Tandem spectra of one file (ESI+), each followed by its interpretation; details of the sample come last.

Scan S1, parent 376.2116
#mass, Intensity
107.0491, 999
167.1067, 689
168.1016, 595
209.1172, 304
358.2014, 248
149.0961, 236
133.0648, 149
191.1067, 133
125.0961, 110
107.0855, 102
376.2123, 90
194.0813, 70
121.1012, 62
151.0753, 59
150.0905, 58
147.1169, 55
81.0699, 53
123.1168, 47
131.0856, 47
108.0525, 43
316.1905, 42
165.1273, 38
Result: Ion C21H30NO5+, likely [M+H]+ of C21H29NO5; structure open. Likely class: Benzene and substituted derivatives. Confidence 0.92. Retention 332 s.
Peak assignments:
- 81.0699: C6H9+
- 107.0491: C7H7O+
- 107.0855: C8H11+
- 123.1168: C9H15+
- 125.0961: C8H13O+
- 131.0856: C10H11+
- 133.0648: C9H9O+
- 149.0961: C10H13O+
- 150.0905: C9H12NO+
- 151.0753: C9H11O2+
- 167.1067: C10H15O2+
- 168.1016: C9H14NO2+
- 191.1067: C12H15O2+
- 194.0813: C10H12NO3+
- 209.1172: C12H17O3+
- 316.1905: C19H26NO3+
- 358.2014: C21H28NO4+
- 376.2123: precursor

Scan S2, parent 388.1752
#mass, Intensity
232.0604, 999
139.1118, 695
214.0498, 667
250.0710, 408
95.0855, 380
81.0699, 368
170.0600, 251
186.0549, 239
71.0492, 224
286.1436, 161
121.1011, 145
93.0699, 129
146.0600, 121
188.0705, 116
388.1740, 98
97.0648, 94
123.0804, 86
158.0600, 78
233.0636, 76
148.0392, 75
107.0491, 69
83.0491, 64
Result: Composition C21H26NO6+; not identified further. Confidence 0.98. Retention 333 s.
Peak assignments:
- 71.0492: C4H7O+
- 81.0699: C6H9+
- 83.0491: C5H7O+
- 93.0699: C7H9+
- 95.0855: C7H11+
- 97.0648: C6H9O+
- 107.0491: C7H7O+
- 123.0804: C8H11O+
- 139.1118: C9H15O+
- 146.0600: C9H8NO+
- 148.0392: C8H6NO2+
- 158.0600: C10H8NO+
- 170.0600: C11H8NO+
- 186.0549: C11H8NO2+
- 188.0705: C11H10NO2+
- 214.0498: C12H8NO3+
- 232.0604: C12H10NO4+
- 250.0710: C12H12NO5+
- 286.1436: C17H20NO3+
- 388.1740: precursor

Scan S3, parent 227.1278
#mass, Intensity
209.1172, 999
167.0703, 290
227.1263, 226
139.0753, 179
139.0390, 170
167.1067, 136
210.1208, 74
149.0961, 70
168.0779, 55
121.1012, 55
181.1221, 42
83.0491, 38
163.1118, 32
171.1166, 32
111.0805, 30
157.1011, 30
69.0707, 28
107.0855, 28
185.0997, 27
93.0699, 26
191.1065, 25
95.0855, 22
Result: Ion C12H19O4+, likely [M+H]+ of C12H18O4; structure open. Likely class: Pyrans. Confidence 0.99. Retention 333 s.
Peak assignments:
- 139.0390: C7H7O3+
- 139.0753: C8H11O2+
- 149.0961: C10H13O+
- 167.0703: C9H11O3+
- 167.1067: C10H15O2+
- 181.1221: C11H17O2+
- 209.1172: C12H17O3+
- 227.1263: precursor
Possible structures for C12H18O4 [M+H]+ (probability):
- 0.31 Scopupyrone, COc1cc(C(C)CC(C)O)oc(=O)c1C
- 0.69 none of these

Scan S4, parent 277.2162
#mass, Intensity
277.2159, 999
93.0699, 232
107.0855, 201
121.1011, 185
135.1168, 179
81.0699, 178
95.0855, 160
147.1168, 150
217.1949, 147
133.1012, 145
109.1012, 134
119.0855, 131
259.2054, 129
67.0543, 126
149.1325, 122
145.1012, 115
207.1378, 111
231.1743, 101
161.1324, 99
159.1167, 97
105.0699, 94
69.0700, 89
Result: Composition C18H29O2+; not identified further. Confidence 1.00. Retention 334 s.
Peak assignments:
- 67.0543: C5H7+
- 69.0700: C5H9+
- 81.0699: C6H9+
- 93.0699: C7H9+
- 95.0855: C7H11+
- 105.0699: C8H9+
- 107.0855: C8H11+
- 109.1012: C8H13+
- 119.0855: C9H11+
- 145.1012: C11H13+
- 149.1325: C11H17+
- 159.1167: C12H15+
- 161.1324: C12H17+
- 207.1378: C13H19O2+
- 217.1949: C16H25+
- 231.1743: C16H23O+
- 259.2054: C18H27O+
- 277.2159: precursor

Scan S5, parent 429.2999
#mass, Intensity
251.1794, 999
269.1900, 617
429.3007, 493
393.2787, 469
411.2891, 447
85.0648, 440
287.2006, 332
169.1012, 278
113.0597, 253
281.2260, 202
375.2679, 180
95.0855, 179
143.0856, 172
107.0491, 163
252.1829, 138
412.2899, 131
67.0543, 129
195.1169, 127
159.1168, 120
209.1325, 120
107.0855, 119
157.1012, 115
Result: Composition C27H41O4+; not identified further. Confidence 1.00. Retention 335 s.
Peak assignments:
- 67.0543: C5H7+
- 85.0648: C5H9O+
- 95.0855: C7H11+
- 107.0491: C7H7O+
- 107.0855: C8H11+
- 113.0597: C6H9O2+
- 143.0856: C11H11+
- 157.1012: C12H13+
- 159.1168: C12H15+
- 169.1012: C13H13+
- 195.1169: C15H15+
- 209.1325: C16H17+
- 251.1794: C19H23+
- 269.1900: C19H25O+
- 281.2260: C21H29+
- 287.2006: C19H27O2+
- 375.2679: C27H35O+
- 393.2787: C27H37O2+
- 411.2891: C27H39O3+
- 429.3007: precursor

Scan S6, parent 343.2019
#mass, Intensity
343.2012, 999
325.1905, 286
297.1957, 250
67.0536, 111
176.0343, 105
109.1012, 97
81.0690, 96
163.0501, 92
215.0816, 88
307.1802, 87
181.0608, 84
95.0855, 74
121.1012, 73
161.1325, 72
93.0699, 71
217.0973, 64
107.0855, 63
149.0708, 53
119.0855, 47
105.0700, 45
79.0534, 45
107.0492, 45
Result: Ion C20H27N2O3+, likely [M+H]+ of C20H26N2O3; structure open. Confidence 0.91. Retention 335 s.
Peak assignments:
- 67.0536: C5H7+
- 79.0534: C6H7+
- 81.0690: C6H9+
- 93.0699: C7H9+
- 95.0855: C7H11+
- 105.0700: C8H9+
- 107.0492: C7H7O+
- 107.0855: C8H11+
- 109.1012: C8H13+
- 119.0855: C9H11+
- 149.0708: C8H9N2O+
- 161.1325: C12H17+
- 163.0501: C8H7N2O2+
- 176.0343: C9H6NO3+
- 181.0608: C8H9N2O3+
- 215.0816: C12H11N2O2+
- 217.0973: C12H13N2O2+
- 297.1957: C19H25N2O+
- 307.1802: C20H23N2O+
- 325.1905: C20H25N2O2+
- 343.2012: precursor

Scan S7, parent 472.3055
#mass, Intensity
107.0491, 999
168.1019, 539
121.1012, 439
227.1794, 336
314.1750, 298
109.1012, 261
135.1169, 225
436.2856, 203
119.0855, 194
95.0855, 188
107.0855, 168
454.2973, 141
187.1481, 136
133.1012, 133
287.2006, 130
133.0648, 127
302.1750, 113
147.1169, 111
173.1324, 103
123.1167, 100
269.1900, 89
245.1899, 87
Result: Composition C28H42NO5+; not identified further. Confidence 1.00. Retention 335 s.
Peak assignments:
- 95.0855: C7H11+
- 107.0491: C7H7O+
- 107.0855: C8H11+
- 109.1012: C8H13+
- 119.0855: C9H11+
- 123.1167: C9H15+
- 133.0648: C9H9O+
- 168.1019: C9H14NO2+
- 173.1324: C13H17+
- 187.1481: C14H19+
- 227.1794: C17H23+
- 245.1899: C17H25O+
- 269.1900: C19H25O+
- 287.2006: C19H27O2+
- 302.1750: C18H24NO3+
- 314.1750: C19H24NO3+
- 436.2856: C28H38NO3+

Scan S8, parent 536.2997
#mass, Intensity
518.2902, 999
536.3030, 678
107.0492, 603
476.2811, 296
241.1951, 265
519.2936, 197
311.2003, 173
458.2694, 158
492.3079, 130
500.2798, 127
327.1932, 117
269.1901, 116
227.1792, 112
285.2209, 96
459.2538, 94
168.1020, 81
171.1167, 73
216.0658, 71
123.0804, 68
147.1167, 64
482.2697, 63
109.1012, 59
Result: Best ion formula, uncertain: C32H42NO6+. Confidence 0.88. Retention 336 s.
Peak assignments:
- 107.0492: C7H7O+
- 109.1012: C8H13+
- 123.0804: C8H11O+
- 168.1020: C9H14NO2+
- 171.1167: C13H15+
- 216.0658: C12H10NO3+
- 227.1792: C17H23+
- 241.1951: C18H25+
- 269.1901: C19H25O+
- 285.2209: C20H29O+
- 311.2003: C21H27O2+
- 458.2694: C30H36NO3+
- 459.2538: C30H35O4+
- 476.2811: C30H38NO4+
- 482.2697: C32H36NO3+
- 500.2798: C32H38NO4+
- 518.2902: C32H40NO5+
- 536.3030: precursor

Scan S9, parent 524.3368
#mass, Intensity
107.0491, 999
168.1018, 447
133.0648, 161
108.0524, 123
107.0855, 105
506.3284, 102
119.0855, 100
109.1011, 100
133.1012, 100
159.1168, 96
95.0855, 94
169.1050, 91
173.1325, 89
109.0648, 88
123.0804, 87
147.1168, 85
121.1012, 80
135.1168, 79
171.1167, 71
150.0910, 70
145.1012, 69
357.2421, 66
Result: Composition C32H46NO5+; not identified further. Confidence 0.95. Retention 336 s.
Peak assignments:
- 95.0855: C7H11+
- 107.0491: C7H7O+
- 107.0855: C8H11+
- 109.0648: C7H9O+
- 109.1011: C8H13+
- 119.0855: C9H11+
- 123.0804: C8H11O+
- 133.0648: C9H9O+
- 145.1012: C11H13+
- 150.0910: C9H12NO+
- 159.1168: C12H15+
- 168.1018: C9H14NO2+
- 171.1167: C13H15+
- 173.1325: C13H17+
- 357.2421: C23H33O3+
- 506.3284: C32H44NO4+

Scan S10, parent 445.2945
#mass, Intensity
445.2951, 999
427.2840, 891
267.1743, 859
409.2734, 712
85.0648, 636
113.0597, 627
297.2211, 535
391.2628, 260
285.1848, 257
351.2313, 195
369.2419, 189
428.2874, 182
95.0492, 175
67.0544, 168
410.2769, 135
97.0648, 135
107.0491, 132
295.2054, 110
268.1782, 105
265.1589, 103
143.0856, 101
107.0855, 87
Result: Composition C27H41O5+; not identified further. Confidence 1.00. Retention 336 s.
Peak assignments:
- 67.0544: C5H7+
- 85.0648: C5H9O+
- 95.0492: C6H7O+
- 97.0648: C6H9O+
- 107.0491: C7H7O+
- 107.0855: C8H11+
- 113.0597: C6H9O2+
- 143.0856: C11H11+
- 267.1743: C19H23O+
- 285.1848: C19H25O2+
- 295.2054: C21H27O+
- 297.2211: C21H29O+
- 351.2313: C24H31O2+
- 369.2419: C24H33O3+
- 391.2628: C27H35O2+
- 409.2734: C27H37O3+
- 427.2840: C27H39O4+
- 445.2951: precursor

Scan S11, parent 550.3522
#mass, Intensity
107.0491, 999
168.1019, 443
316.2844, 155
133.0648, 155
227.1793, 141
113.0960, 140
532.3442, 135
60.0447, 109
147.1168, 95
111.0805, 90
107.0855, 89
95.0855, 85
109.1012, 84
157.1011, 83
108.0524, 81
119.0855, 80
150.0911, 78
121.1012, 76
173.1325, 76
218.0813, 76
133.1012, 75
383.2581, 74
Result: Level 4: C34H48NO5+. Retention 337 s.
Peak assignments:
- 60.0447: C2H6NO+
- 95.0855: C7H11+
- 107.0491: C7H7O+
- 107.0855: C8H11+
- 109.1012: C8H13+
- 111.0805: C7H11O+
- 113.0960: C7H13O+
- 119.0855: C9H11+
- 133.0648: C9H9O+
- 150.0911: C9H12NO+
- 157.1011: C12H13+
- 168.1019: C9H14NO2+
- 173.1325: C13H17+
- 218.0813: C12H12NO3+
- 227.1793: C17H23+
- 316.2844: C18H38NO3+
- 383.2581: C25H35O3+

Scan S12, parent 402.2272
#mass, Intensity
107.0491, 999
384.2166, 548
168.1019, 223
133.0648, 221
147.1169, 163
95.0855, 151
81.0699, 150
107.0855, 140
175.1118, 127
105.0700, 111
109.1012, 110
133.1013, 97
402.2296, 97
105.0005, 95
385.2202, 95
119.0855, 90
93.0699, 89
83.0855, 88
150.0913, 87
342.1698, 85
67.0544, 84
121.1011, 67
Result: Composition C23H32NO5+; not identified further. Confidence 1.00. Retention 339 s.
Peak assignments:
- 67.0544: C5H7+
- 81.0699: C6H9+
- 83.0855: C6H11+
- 93.0699: C7H9+
- 95.0855: C7H11+
- 105.0700: C8H9+
- 107.0491: C7H7O+
- 107.0855: C8H11+
- 109.1012: C8H13+
- 119.0855: C9H11+
- 133.0648: C9H9O+
- 150.0913: C9H12NO+
- 168.1019: C9H14NO2+
- 175.1118: C12H15O+
- 342.1698: C20H24NO4+
- 384.2166: C23H30NO4+
- 402.2296: precursor

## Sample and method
Organism or sample type: Alternaria
Instrument: Q Exactive
Preparation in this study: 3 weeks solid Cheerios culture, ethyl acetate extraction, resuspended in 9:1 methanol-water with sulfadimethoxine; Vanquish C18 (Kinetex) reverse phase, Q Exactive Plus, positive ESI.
Run details: extract: ethyl acetate; method: C18 reverse phase, positive ESI, Q Exactive; material: fungal culture extract; time: 3 weeks
Project: Chemical and Genetic Fungal Diversity
Accession: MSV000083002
